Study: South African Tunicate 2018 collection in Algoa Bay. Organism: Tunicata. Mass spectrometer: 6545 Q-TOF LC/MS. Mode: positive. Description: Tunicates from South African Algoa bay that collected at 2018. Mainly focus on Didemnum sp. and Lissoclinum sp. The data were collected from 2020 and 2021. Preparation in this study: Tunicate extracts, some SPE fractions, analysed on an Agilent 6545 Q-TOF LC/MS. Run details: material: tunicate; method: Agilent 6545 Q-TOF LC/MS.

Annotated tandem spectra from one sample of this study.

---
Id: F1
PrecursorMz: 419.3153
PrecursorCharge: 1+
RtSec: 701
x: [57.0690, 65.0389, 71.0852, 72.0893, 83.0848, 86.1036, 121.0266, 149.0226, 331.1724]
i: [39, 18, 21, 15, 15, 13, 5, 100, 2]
ann: ["C4H9+", "C5H5+", "C5H11+", null, null, null, null, "C8H5O3+", null]
C26H42O4, seen as [M+H]+. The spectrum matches Diisononyl phthalate, C(CCCC(C)C)CCOC(=O)c1ccccc1C(=O)OCCCCCCC(C)C (MSI level 2). Stereochemistry is not determined. Belongs to Benzene and substituted derivatives.

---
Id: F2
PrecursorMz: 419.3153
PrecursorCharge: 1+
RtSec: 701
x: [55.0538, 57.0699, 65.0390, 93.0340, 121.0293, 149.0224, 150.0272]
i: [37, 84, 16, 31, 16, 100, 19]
ann: [null, "C4H9+", "C5H5+", "C6H5O+", null, "C8H5O3+", null]
C26H42O4, [M+H]+: Diisononyl phthalate or an isomer (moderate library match). CC(C)CCCCCCOC(=O)c1ccccc1C(=O)OCCCCCCC(C)C. Belongs to Benzenoids > Benzene and substituted derivatives.

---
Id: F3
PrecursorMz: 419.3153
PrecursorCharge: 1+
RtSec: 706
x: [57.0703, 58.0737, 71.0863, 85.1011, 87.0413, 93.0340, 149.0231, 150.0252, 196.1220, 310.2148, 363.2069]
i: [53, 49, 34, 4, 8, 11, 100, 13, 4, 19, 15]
ann: ["C4H9+", null, "C5H11+", "C6H13+", null, "C6H5O+", "C8H5O3+", null, null, "C18H30O4+•", null]
C26H43O4+; most likely C26H42O4 as [M+H]+. No structure assigned. Likely class: Benzene and substituted derivatives. Estimated probability 0.95.
Ranked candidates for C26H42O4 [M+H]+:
- 30% Diisononyl phthalate, CC(C)CCCCCCOC(=O)c1ccccc1C(=O)OCCCCCCC(C)C
- 7% Bis(3,5,5-trimethylhexyl) phthalate, CC(CCOC(=O)c1ccccc1C(=O)OCCC(C)CC(C)(C)C)CC(C)(C)C
- 5% Octyl decyl phthalate, CCCCCCCCCCOC(=O)c1ccccc1C(=O)OCCCCCCCC
- 4% Dinonyl phthalate, CCCCCCCCCOC(=O)c1ccccc1C(=O)OCCCCCCCCC
- 4% CC(C)CCCCCCCOC(=O)c1ccccc1C(=O)OCCCCCC(C)C
- 50% none of these

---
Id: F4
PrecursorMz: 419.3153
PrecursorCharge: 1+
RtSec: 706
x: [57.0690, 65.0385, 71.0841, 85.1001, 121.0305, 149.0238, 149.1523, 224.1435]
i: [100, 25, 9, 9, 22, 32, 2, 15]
ann: ["C4H9+", "C5H5+", null, null, null, "C8H5O3+", null, null]
[M+H]+, C26H42O4, CC(C)CCCCCCOC(=O)c1ccccc1C(=O)OCCCCCCC(C)C, Diisononyl phthalate [level 2] A positional isomer or stereoisomer could give the same spectrum.

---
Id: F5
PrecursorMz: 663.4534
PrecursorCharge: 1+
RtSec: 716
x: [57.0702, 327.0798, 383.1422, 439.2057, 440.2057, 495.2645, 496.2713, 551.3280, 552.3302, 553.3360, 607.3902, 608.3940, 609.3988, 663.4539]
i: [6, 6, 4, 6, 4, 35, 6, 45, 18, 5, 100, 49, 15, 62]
ann: [null, null, "C22H24O4P+", null, null, "C30H40O4P+ (loss of C12H24)", null, "C34H48O4P+ (loss of C8H16)", null, null, "C38H56O4P+ (loss of C4H8)", null, null, "C42H64O4P+ (precursor)"]
Neutral formula C42H63O4P ([M+H]+); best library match Tris(2,4-di-tert-butylphenyl)phosphate, SMILES CC(C)(C)c1ccc(OP(=O)(Oc2ccc(C(C)(C)C)cc2C(C)(C)C)Oc2ccc(C(C)(C)C)cc2C(C)(C)C)c(C(C)(C)C)c1.

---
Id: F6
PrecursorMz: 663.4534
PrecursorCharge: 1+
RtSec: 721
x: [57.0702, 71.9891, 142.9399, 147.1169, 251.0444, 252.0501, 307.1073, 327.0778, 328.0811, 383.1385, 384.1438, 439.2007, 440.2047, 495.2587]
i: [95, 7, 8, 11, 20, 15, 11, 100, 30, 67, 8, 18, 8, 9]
ann: ["C4H9+", null, null, "C11H15+", null, null, null, "C18H16O4P+", null, "C22H24O4P+", null, "C26H32O4P+", null, null]
C42H64O4P+; most likely C42H63O4P as [M+H]+. No structure assigned. Estimated probability 0.95.
Ranked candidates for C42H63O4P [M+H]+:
- 46% Tris(2,4-di-tert-butylphenyl)phosphate, CC(C)(C)c1ccc(OP(=O)(Oc2ccc(C(C)(C)C)cc2C(C)(C)C)Oc2ccc(C(C)(C)C)cc2C(C)(C)C)c(C(C)(C)C)c1
- 5% tris[2-(2,4,4-trimethylpentan-2-yl)phenyl] phosphate, CC(C)(C)CC(C)(C)c1ccccc1OP(=O)(Oc1ccccc1C(C)(C)CC(C)(C)C)Oc1ccccc1C(C)(C)CC(C)(C)C
- 49% none of these

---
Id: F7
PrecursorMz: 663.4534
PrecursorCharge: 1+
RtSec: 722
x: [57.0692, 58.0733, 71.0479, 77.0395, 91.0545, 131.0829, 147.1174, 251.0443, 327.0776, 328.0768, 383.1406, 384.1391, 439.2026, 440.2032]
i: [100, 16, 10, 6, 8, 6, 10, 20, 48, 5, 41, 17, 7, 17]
ann: ["C4H9+", null, null, "C6H5+", "C7H7+", null, "C11H15+", null, "C18H16O4P+", null, "C22H24O4P+", null, "C26H32O4P+", null]
C42H64O4P+; most likely C42H63O4P as [M+H]+. No structure assigned. Likely class: Organic phosphoric acids and derivatives. Estimated probability 0.93.
Ranked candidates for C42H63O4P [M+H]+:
- 45% Tris(2,4-di-tert-butylphenyl)phosphate, CC(C)(C)c1ccc(OP(=O)(Oc2ccc(C(C)(C)C)cc2C(C)(C)C)Oc2ccc(C(C)(C)C)cc2C(C)(C)C)c(C(C)(C)C)c1
- 5% tris[2-(2,4,4-trimethylpentan-2-yl)phenyl] phosphate, CC(C)(C)CC(C)(C)c1ccccc1OP(=O)(Oc1ccccc1C(C)(C)CC(C)(C)C)Oc1ccccc1C(C)(C)CC(C)(C)C
- 50% none of these

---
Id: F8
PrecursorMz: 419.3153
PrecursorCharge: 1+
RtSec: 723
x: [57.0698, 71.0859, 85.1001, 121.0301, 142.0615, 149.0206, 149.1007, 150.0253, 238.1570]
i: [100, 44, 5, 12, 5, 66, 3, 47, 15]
ann: ["C4H9+", "C5H11+", null, null, null, null, null, null, null]
Neutral formula C26H42O4 ([M+H]+); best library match Diisononyl phthalate, SMILES CC(C)CCCCCCOC(=O)c1ccccc1C(=O)OCCCCCCC(C)C. Regioisomers cannot be ruled out by MS2.

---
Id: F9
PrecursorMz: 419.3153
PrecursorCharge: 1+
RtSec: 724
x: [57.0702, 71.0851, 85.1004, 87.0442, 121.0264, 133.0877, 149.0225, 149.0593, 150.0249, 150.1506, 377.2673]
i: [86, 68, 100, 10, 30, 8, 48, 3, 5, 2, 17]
ann: ["C4H9+", "C5H11+", "C6H13+", null, null, null, "C8H5O3+", null, null, null, null]
[M+H]+ of Diisononyl phthalate (C26H42O4); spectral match. CC(C)CCCCCCOC(=O)c1ccccc1C(=O)OCCCCCCC(C)C Isomers are not excluded. Compound class: Benzenoids > Benzene and substituted derivatives.

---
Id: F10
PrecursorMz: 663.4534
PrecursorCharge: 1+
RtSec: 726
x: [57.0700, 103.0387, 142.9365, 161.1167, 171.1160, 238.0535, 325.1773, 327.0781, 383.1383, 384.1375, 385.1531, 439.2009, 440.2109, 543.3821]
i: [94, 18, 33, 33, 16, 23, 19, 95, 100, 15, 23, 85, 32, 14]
ann: ["C4H9+", null, null, null, "C13H15+", null, null, "C18H16O4P+", "C22H24O4P+", null, null, "C26H32O4P+", "C26H33O4P+•", null]
C42H64O4P+; most likely C42H63O4P as [M+H]+. No structure assigned. Likely class: Organic phosphoric acids and derivatives. Estimated probability 0.92.
Ranked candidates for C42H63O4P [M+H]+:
- 27% Tris(2,4-di-tert-butylphenyl)phosphate, CC(C)(C)c1ccc(OP(=O)(Oc2ccc(C(C)(C)C)cc2C(C)(C)C)Oc2ccc(C(C)(C)C)cc2C(C)(C)C)c(C(C)(C)C)c1
- 5% tris[2-(2,4,4-trimethylpentan-2-yl)phenyl] phosphate, CC(C)(C)CC(C)(C)c1ccccc1OP(=O)(Oc1ccccc1C(C)(C)CC(C)(C)C)Oc1ccccc1C(C)(C)CC(C)(C)C
- 3% tris[4-(2,4,4-trimethylpentan-2-yl)phenyl] phosphate, CC(C)(C)CC(C)(C)c1ccc(OP(=O)(Oc2ccc(C(C)(C)CC(C)(C)C)cc2)Oc2ccc(C(C)(C)CC(C)(C)C)cc2)cc1
- 65% none of these

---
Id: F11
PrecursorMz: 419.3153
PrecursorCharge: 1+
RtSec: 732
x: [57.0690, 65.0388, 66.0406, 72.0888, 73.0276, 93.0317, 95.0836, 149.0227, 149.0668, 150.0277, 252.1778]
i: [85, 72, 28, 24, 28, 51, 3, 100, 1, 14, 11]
ann: ["C4H9+", "C5H5+", null, null, "C3H5O2+", null, null, "C8H5O3+", null, null, null]
C26H43O4+; most likely C26H42O4 as [M+H]+. No structure assigned. Likely class: Benzene and substituted derivatives. Estimated probability 0.97.
Ranked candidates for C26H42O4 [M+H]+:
- 30% Diisononyl phthalate, CC(C)CCCCCCOC(=O)c1ccccc1C(=O)OCCCCCCC(C)C
- 10% CC(C)CCCCCCCOC(=O)c1ccccc1C(=O)OCCCCCC(C)C
- 9% Octyl decyl phthalate, CCCCCCCCCCOC(=O)c1ccccc1C(=O)OCCCCCCCC
- 8% Bis(3,5,5-trimethylhexyl) phthalate, CC(CCOC(=O)c1ccccc1C(=O)OCCC(C)CC(C)(C)C)CC(C)(C)C
- 5% Dinonyl phthalate, CCCCCCCCCOC(=O)c1ccccc1C(=O)OCCCCCCCCC
- 38% none of these

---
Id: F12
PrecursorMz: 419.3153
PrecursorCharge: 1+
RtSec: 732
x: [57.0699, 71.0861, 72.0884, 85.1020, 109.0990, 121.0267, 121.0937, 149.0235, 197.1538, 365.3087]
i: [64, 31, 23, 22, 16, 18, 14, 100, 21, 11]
ann: ["C4H9+", "C5H11+", null, "C6H13+", null, null, null, "C8H5O3+", null, null]
C26H42O4, [M+H]+: Diisononyl phthalate or an isomer (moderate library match). CC(C)CCCCCCOC(=O)c1ccccc1C(=O)OCCCCCCC(C)C Alternative with the same formula: Maxacalcitol (C=C1C(=CC=C2CCCC3(C)C2CCC3C(C)OCCC(C)(C)O)CC(O)CC1O). Compound class: Benzene and substituted derivatives.
